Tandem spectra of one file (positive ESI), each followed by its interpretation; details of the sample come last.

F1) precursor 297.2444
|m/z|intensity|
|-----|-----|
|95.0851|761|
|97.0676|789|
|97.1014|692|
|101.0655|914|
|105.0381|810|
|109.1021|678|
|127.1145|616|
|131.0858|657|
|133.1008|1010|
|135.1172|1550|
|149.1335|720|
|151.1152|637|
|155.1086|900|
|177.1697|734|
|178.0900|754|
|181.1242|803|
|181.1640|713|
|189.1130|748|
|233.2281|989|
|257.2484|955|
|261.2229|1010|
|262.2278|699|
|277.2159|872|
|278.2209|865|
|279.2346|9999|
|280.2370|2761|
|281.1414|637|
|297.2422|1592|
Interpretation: Composition C18H33O3+; not identified further. RT = 4.9 min.
Peak formulas, by exact mass: m/z 95.0851 C7H11+; m/z 97.1014 C7H13+; m/z 109.1021 C8H13+; m/z 127.1145 C8H15O+; m/z 131.0858 C10H11+; m/z 133.1008 C10H13+; m/z 135.1172 C10H15+; m/z 149.1335 C11H17+; m/z 155.1086 C9H15O2+; m/z 181.1242 C11H17O2+; m/z 233.2281 C17H29+ (loss of CH2O2 + H2O); m/z 261.2229 C18H29O+ (loss of 2 H2O); m/z 279.2346 C18H31O2+ (loss of H2O); m/z 297.2422 C18H33O3+ (precursor)

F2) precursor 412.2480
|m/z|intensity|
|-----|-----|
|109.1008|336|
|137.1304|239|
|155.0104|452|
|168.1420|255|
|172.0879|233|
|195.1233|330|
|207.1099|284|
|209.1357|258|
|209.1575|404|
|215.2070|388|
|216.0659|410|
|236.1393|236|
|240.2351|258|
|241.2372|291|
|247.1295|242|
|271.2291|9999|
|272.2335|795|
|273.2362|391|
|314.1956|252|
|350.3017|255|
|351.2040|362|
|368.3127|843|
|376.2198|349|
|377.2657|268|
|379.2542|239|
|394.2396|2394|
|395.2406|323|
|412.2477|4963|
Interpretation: [M+H]+ of LPE 13:0, C18H38NO7P (rule-based lipid annotation). RT = 5.0 min.
Peak formulas, by exact mass: m/z 155.0104 C3H8O5P+; m/z 209.1575 C13H21O2+; m/z 271.2291 C16H31O3+; m/z 394.2396 C18H37NO6P+ (loss of H2O); m/z 412.2477 C18H39NO7P+ (precursor)

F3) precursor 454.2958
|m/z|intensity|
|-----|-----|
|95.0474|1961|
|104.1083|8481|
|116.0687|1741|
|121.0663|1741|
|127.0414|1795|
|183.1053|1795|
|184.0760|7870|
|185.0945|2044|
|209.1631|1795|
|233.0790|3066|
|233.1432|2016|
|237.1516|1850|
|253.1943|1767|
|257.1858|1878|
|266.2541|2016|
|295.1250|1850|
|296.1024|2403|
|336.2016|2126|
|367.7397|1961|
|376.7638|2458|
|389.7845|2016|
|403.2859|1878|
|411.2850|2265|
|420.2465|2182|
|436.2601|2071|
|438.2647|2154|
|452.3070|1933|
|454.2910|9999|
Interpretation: [M+H]+ of LPC 13:0, C21H44NO7P (rule-based lipid annotation). RT = 5.0 min.
Peak formulas, by exact mass: m/z 104.1083 C5H14NO+; m/z 121.0663 C8H9O+; m/z 127.0414 C6H7O3+; m/z 185.0945 C6H18O4P+; m/z 233.0790 C6H18O7P+; m/z 237.1516 C14H21O3+; m/z 253.1943 C12H30O3P+; m/z 438.2647 C20H41NO7P+ (loss of CH4)

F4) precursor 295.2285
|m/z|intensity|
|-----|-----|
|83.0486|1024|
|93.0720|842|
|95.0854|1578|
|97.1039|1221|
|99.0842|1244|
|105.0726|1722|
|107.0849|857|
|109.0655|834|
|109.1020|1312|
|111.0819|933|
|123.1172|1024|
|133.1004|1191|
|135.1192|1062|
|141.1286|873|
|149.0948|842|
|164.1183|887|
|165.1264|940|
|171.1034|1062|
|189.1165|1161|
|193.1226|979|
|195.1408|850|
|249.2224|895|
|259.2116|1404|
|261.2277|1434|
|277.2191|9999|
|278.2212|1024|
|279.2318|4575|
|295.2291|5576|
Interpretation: Composition C18H31O3+; not identified further. RT = 5.3 min.
Peak formulas, by exact mass: m/z 83.0486 C5H7O+; m/z 93.0720 C7H9+; m/z 95.0854 C7H11+; m/z 107.0849 C8H11+; m/z 109.0655 C7H9O+; m/z 109.1020 C8H13+; m/z 111.0819 C7H11O+; m/z 123.1172 C9H15+; m/z 135.1192 C10H15+; m/z 141.1286 C9H17O+; m/z 171.1034 C9H15O3+; m/z 193.1226 C12H17O2+; m/z 195.1408 C12H19O2+; m/z 249.2224 C17H29O+ (loss of CH2O2); m/z 277.2191 C18H29O2+ (loss of H2O); m/z 295.2291 C18H31O3+ (precursor)

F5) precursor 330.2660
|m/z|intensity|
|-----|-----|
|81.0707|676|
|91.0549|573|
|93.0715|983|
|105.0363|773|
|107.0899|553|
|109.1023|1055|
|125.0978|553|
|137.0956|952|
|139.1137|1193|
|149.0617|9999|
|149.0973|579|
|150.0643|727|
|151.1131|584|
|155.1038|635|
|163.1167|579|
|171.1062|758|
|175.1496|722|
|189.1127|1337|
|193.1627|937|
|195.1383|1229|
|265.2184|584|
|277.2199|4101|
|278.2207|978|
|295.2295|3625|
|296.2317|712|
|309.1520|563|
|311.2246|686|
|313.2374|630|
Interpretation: Composition C18H36NO4+; not identified further. RT = 5.3 min.
Peak formulas, by exact mass: m/z 81.0707 C6H9+; m/z 91.0549 C7H7+; m/z 93.0715 C7H9+; m/z 109.1023 C8H13+; m/z 125.0978 C8H13O+; m/z 137.0956 C9H13O+; m/z 139.1137 C9H15O+; m/z 149.0617 C9H9O2+; m/z 149.0973 C10H13O+; m/z 151.1131 C10H15O+; m/z 175.1496 C13H19+; m/z 189.1127 C9H17O4+; m/z 265.2184 C17H29O2+ (loss of CH7NO2); m/z 277.2199 C18H29O2+ (loss of 2 H2O + NH3); m/z 295.2295 C18H31O3+ (loss of H2O + NH3); m/z 313.2374 C18H33O4+ (loss of NH3)

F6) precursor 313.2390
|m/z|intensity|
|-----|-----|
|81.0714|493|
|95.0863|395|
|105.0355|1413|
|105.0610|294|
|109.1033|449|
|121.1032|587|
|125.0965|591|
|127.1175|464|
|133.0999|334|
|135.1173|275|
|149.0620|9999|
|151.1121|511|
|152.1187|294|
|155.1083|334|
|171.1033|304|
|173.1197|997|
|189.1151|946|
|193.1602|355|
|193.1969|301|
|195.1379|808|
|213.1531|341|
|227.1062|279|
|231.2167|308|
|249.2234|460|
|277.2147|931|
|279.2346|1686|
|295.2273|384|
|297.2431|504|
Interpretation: Ion formula probably C18H33O4+. RT = 5.3 min.
Peak formulas, by exact mass: m/z 81.0714 C6H9+; m/z 105.0355 C7H5O+; m/z 109.1033 C8H13+; m/z 121.1032 C9H13+; m/z 125.0965 C8H13O+; m/z 149.0620 C9H9O2+; m/z 151.1121 C10H15O+; m/z 173.1197 C9H17O3+; m/z 189.1151 C9H17O4+; m/z 195.1379 C12H19O2+; m/z 249.2234 C17H29O+ (loss of CH2O2 + H2O)

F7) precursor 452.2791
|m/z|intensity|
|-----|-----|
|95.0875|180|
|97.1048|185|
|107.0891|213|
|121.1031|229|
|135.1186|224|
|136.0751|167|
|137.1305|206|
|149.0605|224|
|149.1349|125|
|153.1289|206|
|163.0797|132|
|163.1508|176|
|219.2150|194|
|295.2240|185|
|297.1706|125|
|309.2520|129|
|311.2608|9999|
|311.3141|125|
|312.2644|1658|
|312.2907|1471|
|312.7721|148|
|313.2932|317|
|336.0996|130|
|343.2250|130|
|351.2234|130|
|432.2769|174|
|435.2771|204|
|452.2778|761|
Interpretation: Fragments are those of a lysophosphatidylethanolamine. Mass fits LPE 16:1, C21H42NO7P, as [M+H]+. RT = 5.4 min.
Peak formulas, by exact mass: m/z 311.2608 C19H35O3+; m/z 312.2907 C19H38NO2+; m/z 452.2778 C21H43NO7P+ (precursor)

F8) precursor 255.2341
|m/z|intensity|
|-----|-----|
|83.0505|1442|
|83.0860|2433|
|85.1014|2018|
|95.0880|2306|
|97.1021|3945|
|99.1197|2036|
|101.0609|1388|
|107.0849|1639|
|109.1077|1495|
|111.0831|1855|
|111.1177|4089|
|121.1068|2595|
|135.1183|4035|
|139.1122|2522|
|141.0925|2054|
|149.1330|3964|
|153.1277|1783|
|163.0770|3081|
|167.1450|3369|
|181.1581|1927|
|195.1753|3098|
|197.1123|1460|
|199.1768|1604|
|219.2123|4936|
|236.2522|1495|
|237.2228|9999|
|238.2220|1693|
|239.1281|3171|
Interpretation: Composition C16H31O2+; not identified further. RT = 5.7 min.
Peak formulas, by exact mass: m/z 83.0505 C5H7O+; m/z 83.0860 C6H11+; m/z 85.1014 C6H13+; m/z 95.0880 C7H11+; m/z 97.1021 C7H13+; m/z 101.0609 C5H9O2+; m/z 107.0849 C8H11+; m/z 111.0831 C7H11O+; m/z 111.1177 C8H15+; m/z 135.1183 C10H15+; m/z 139.1122 C9H15O+; m/z 141.0925 C8H13O2+; m/z 153.1277 C10H17O+; m/z 167.1450 C11H19O+ (loss of C5H12O); m/z 195.1753 C13H23O+ (loss of C3H8O); m/z 219.2123 C16H27+ (loss of 2 H2O); m/z 237.2228 C16H29O+ (loss of H2O)

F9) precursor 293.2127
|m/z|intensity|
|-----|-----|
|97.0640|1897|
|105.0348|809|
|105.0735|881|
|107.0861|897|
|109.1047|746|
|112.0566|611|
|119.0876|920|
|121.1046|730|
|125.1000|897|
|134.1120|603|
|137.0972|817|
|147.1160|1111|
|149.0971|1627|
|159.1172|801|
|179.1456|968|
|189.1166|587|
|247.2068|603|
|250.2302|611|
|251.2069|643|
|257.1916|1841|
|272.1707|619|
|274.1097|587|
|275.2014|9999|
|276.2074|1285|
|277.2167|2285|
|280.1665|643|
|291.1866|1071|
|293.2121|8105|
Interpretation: Composition C18H29O3+; not identified further. RT = 5.8 min.
Peak formulas, by exact mass: m/z 97.0640 C6H9O+; m/z 105.0348 C7H5O+; m/z 107.0861 C8H11+; m/z 119.0876 C9H11+; m/z 137.0972 C9H13O+; m/z 149.0971 C10H13O+; m/z 159.1172 C12H15+; m/z 179.1456 C12H19O+; m/z 247.2068 C17H27O+ (loss of CH2O2); m/z 257.1916 C18H25O+ (loss of 2 H2O); m/z 275.2014 C18H27O2+ (loss of H2O); m/z 293.2121 C18H29O3+ (precursor)

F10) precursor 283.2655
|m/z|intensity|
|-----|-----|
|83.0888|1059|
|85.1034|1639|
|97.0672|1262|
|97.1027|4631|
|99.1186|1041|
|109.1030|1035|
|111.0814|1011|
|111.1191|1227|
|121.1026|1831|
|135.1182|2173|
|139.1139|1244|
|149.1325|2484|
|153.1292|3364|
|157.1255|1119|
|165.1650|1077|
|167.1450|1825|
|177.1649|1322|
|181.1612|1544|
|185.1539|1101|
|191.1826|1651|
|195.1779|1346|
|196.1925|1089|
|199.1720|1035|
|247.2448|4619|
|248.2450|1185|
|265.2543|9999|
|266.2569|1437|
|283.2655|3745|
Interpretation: Composition C18H35O2+; not identified further. RT = 6.5 min.
Peak formulas, by exact mass: m/z 85.1034 C6H13+; m/z 97.0672 C6H9O+; m/z 97.1027 C7H13+; m/z 99.1186 C7H15+; m/z 109.1030 C8H13+; m/z 111.0814 C7H11O+; m/z 111.1191 C8H15+; m/z 121.1026 C9H13+; m/z 135.1182 C10H15+; m/z 139.1139 C9H15O+; m/z 149.1325 C11H17+; m/z 153.1292 C10H17O+; m/z 165.1650 C12H21+; m/z 167.1450 C11H19O+; m/z 181.1612 C12H21O+; m/z 185.1539 C11H21O2+ (loss of C7H14); m/z 195.1779 C13H23O+ (loss of C5H12O); m/z 199.1720 C12H23O2+ (loss of C6H12); m/z 247.2448 C18H31+ (loss of 2 H2O); m/z 265.2543 C18H33O+ (loss of H2O); m/z 283.2655 C18H35O2+ (precursor)

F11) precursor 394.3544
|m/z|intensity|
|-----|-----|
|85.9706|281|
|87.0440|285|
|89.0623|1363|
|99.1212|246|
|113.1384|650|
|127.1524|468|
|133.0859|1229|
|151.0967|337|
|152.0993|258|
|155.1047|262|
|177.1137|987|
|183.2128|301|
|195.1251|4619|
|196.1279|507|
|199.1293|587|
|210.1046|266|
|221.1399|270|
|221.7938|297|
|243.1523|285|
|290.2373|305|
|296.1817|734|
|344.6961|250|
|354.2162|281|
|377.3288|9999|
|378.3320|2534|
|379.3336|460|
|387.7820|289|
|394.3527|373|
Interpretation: Ion C21H48NO5+, likely [M+NH4]+ of C21H44O5; structure open. Class: Organooxygen compounds. RT = 6.7 min.
Peak formulas, by exact mass: m/z 195.1251 C8H19O5+; m/z 377.3288 C21H45O5+ (loss of NH3); m/z 394.3527 C21H48NO5+ (precursor)
Ranked candidates for C21H44O5 [M+NH4]+: 2-[2-[2-(2-tridecoxyethoxy)ethoxy]ethoxy]ethanol, CCCCCCCCCCCCCOCCOCCOCCOCCO: 0.24; 2-[2-[2-[2-(11-methyldodecoxy)ethoxy]ethoxy]ethoxy]ethanol, CC(C)CCCCCCCCCCOCCOCCOCCOCCO: 0.10; CCCCCCCCCC(C)CCOCCOCCOCCOCCO (in silico): 0.03; something else: 0.63

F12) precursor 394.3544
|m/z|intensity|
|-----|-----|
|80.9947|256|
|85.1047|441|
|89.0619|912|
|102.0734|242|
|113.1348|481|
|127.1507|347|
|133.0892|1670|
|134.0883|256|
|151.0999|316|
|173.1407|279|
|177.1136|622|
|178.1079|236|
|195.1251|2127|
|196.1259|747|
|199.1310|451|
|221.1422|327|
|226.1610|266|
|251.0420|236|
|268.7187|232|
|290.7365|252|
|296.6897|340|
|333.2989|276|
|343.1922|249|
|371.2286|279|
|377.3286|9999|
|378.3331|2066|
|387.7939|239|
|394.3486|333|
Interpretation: Ion C21H48NO5+, likely [M+NH4]+ of C21H44O5; structure open. Class: Organooxygen compounds. RT = 6.8 min.
Peak formulas, by exact mass: m/z 113.1348 C8H17+; m/z 195.1251 C8H19O5+; m/z 377.3286 C21H45O5+ (loss of NH3)
Ranked candidates for C21H44O5 [M+NH4]+: 2-[2-[2-(2-tridecoxyethoxy)ethoxy]ethoxy]ethanol, CCCCCCCCCCCCCOCCOCCOCCOCCO: 0.24; 2-[2-[2-[2-(11-methyldodecoxy)ethoxy]ethoxy]ethoxy]ethanol, CC(C)CCCCCCCCCCOCCOCCOCCOCCO: 0.10; CCCCCCCCCC(C)CCOCCOCCOCCOCCO (in silico): 0.03; something else: 0.63

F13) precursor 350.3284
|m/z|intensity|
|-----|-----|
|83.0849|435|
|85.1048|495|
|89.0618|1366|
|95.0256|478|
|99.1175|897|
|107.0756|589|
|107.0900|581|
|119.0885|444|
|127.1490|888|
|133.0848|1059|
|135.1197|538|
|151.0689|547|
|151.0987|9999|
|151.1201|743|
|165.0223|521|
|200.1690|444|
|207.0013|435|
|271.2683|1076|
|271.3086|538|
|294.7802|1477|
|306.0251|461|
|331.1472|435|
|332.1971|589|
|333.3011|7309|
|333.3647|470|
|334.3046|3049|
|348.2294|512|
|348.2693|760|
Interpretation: Ion C19H44NO4+, likely [M+NH4]+ of C19H40O4; structure open. Class: Organooxygen compounds. RT = 7.0 min.
Peak formulas, by exact mass: m/z 83.0849 C6H11+; m/z 99.1175 C7H15+; m/z 127.1490 C9H19+; m/z 151.0987 C6H15O4+; m/z 271.2683 C17H35O2+ (loss of C2H9NO2); m/z 333.3011 C19H41O4+ (loss of NH3)
Ranked candidates for C19H40O4 [M+NH4]+: 2-[2-(2-tridecoxyethoxy)ethoxy]ethanol, CCCCCCCCCCCCCOCCOCCOCCO: 0.50; 2-[2-[2-(11-methyldodecoxy)ethoxy]ethoxy]ethanol, CC(C)CCCCCCCCCCOCCOCCOCCO: 0.08; something else: 0.42

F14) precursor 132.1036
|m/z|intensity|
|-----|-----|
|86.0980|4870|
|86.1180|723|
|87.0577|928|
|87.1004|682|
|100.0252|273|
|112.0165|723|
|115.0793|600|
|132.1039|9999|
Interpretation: Ion C6H14NO2+, likely [M+H]+ of C6H13NO2; structure open. Class: Carboxylic acids and derivatives. RT = 7.1 min.
Peak formulas, by exact mass: m/z 86.0980 C5H12N+ (loss of CH2O2); m/z 132.1039 C6H14NO2+ (precursor)
Ranked candidates for C6H13NO2 [M+H]+: Leucine, CC(C)CC(N)C(=O)O: 0.26; Isoleucine, CCC(C)C(N)C(=O)O: 0.03; something else: 0.71

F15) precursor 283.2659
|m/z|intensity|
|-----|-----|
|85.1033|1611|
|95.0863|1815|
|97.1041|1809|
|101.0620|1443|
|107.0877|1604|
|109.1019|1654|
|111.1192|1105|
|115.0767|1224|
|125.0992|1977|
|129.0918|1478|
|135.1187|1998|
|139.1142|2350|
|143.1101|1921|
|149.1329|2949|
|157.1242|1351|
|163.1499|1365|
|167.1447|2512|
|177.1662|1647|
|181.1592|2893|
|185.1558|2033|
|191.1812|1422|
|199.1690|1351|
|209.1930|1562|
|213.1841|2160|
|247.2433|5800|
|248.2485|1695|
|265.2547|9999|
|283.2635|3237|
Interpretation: Composition C18H35O2+; not identified further. RT = 7.8 min.
Peak formulas, by exact mass: m/z 85.1033 C6H13+; m/z 95.0863 C7H11+; m/z 101.0620 C5H9O2+; m/z 107.0877 C8H11+; m/z 109.1019 C8H13+; m/z 111.1192 C8H15+; m/z 115.0767 C6H11O2+; m/z 129.0918 C7H13O2+; m/z 135.1187 C10H15+; m/z 139.1142 C9H15O+; m/z 149.1329 C11H17+; m/z 157.1242 C9H17O2+; m/z 167.1447 C11H19O+; m/z 181.1592 C12H21O+; m/z 185.1558 C11H21O2+ (loss of C7H14); m/z 199.1690 C12H23O2+ (loss of C6H12); m/z 209.1930 C14H25O+ (loss of C4H10O); m/z 247.2433 C18H31+ (loss of 2 H2O); m/z 265.2547 C18H33O+ (loss of H2O); m/z 283.2635 C18H35O2+ (precursor)

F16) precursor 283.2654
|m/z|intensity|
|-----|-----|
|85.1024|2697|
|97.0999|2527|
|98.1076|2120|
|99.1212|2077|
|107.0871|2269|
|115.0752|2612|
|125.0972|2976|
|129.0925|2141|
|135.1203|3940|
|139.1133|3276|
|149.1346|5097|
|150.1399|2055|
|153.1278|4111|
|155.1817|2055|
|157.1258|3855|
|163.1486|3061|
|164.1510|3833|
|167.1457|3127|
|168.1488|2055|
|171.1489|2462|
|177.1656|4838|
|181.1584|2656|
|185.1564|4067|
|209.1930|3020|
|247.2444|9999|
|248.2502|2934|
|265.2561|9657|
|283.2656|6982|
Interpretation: Composition C18H35O2+; not identified further. RT = 7.8 min.
Peak formulas, by exact mass: m/z 85.1024 C6H13+; m/z 107.0871 C8H11+; m/z 115.0752 C6H11O2+; m/z 125.0972 C8H13O+; m/z 129.0925 C7H13O2+; m/z 139.1133 C9H15O+; m/z 149.1346 C11H17+; m/z 153.1278 C10H17O+; m/z 155.1817 C11H23+; m/z 167.1457 C11H19O+; m/z 181.1584 C12H21O+; m/z 185.1564 C11H21O2+ (loss of C7H14); m/z 209.1930 C14H25O+ (loss of C4H10O); m/z 247.2444 C18H31+ (loss of 2 H2O); m/z 265.2561 C18H33O+ (loss of H2O); m/z 283.2656 C18H35O2+ (precursor)

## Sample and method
Species: Homo sapiens
Instrument: maXis
Study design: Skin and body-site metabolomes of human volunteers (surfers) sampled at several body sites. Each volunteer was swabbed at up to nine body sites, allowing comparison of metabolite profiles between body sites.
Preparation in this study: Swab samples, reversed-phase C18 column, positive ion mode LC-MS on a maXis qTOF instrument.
Method: C18 column, positive mode, maXis
Material: swab, mouth
Study: Surferbiome Morocco
Accession: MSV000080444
